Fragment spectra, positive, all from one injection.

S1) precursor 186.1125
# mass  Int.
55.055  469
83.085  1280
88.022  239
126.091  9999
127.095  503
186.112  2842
The ion is C9H16NO3+. Confidence 0.99. Retention time: 160 s.
Assigned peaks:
- 55.055 C4H7+
- 83.085 C6H11+
- 126.091 C7H12NO+ (loss of C2H4O2)
- 186.112 C9H16NO3+ (precursor)

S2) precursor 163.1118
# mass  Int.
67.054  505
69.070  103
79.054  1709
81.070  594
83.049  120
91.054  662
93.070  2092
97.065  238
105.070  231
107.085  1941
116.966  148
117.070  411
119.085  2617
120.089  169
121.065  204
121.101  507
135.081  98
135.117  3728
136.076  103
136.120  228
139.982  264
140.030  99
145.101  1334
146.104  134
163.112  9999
Level 3: related to the [M+H-H2O]+ ion of 3-(2-methylpropyl)-3a,4,5,6-tetrahydro-2-benzofuran-1(3h)-one, CC(C)CC1OC(=O)C2=CCCCC21, with -CH2 (-14.0157 Da). Ion formula C11H15O+. The link is tentative. Retention time: 160 s.
Assigned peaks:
- 67.054 C5H7+ (loss of C6H8O)
- 69.070 C5H9+ (loss of C6H6O)
- 79.054 C6H7+ (loss of C5H8O)
- 81.070 C6H9+ (loss of C5H6O)
- 83.049 C5H7O+ (loss of C6H8)
- 91.054 C7H7+ (loss of C4H8O)
- 93.070 C7H9+ (loss of C4H6O)
- 97.065 C6H9O+ (loss of C5H6)
- 105.070 C8H9+ (loss of C3H6O)
- 107.085 C8H11+ (loss of C3H4O)
- 117.070 C9H9+ (loss of C2H6O)
- 119.085 C9H11+ (loss of C2H4O)
- 121.065 C8H9O+ (loss of C3H6)
- 121.101 C9H13+ (loss of C2H2O)
- 135.081 C9H11O+ (loss of C2H4)
- 135.117 C10H15+ (loss of CO)
- 145.101 C11H13+ (loss of H2O)
- 163.112 C11H15O+ (precursor)

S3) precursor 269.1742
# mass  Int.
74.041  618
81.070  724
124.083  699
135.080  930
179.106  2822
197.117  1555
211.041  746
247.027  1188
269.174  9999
The ion is C15H25O4+. Confidence 0.98. Retention time: 163 s.
Assigned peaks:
- 81.070 C6H9+
- 135.080 C9H11O+
- 179.106 C11H15O2+ (loss of C4H10O2)
- 197.117 C11H17O3+ (loss of C4H8O)
- 269.174 C15H25O4+ (precursor)

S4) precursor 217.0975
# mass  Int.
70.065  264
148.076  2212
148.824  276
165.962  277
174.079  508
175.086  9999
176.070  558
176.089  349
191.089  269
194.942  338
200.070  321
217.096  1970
C12H13N2O2+ fits the precursor and fragments; [M+H]+ of C12H12N2O2. Structure not assigned. Retention time: 169 s.
Assigned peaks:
- 148.076 C9H10NO+ (loss of C3H3NO)
- 175.086 C10H11N2O+ (loss of C2H2O)
- 176.070 C10H10NO2+ (loss of C2H3N)
- 217.096 C12H13N2O2+ (precursor)

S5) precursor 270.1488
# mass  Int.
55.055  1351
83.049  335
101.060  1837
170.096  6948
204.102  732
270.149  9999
Ion C17H20NO2+, likely [M]+ of C17H20NO2; structure open. Confidence 0.79. Retention time: 170 s.
Candidates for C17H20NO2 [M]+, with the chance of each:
- O=C(O)CCCC[n+]1ccc(Cc2ccccc2)cc1 (in silico) (0.09)
- O=C(O)CCCC[n+]1cccc(Cc2ccccc2)c1 (in silico) (0.08)
- something else (0.83)
Assigned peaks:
- 55.055 C4H7+
- 83.049 C5H7O+
- 101.060 C5H9O2+
- 170.096 C12H12N+
- 204.102 C12H14NO2+ (loss of C5H6)
- 270.149 C17H20NO2+ (precursor)

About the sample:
Source: Rattus
Mass spectrometer: Q Exactive
Preparation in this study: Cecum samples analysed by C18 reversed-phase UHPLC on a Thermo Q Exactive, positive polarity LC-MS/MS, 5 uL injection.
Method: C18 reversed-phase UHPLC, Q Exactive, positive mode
Material: cecum
Dataset: SEED - Rat Cecum
Keywords: SEED, CMI, rat, cecum
Repository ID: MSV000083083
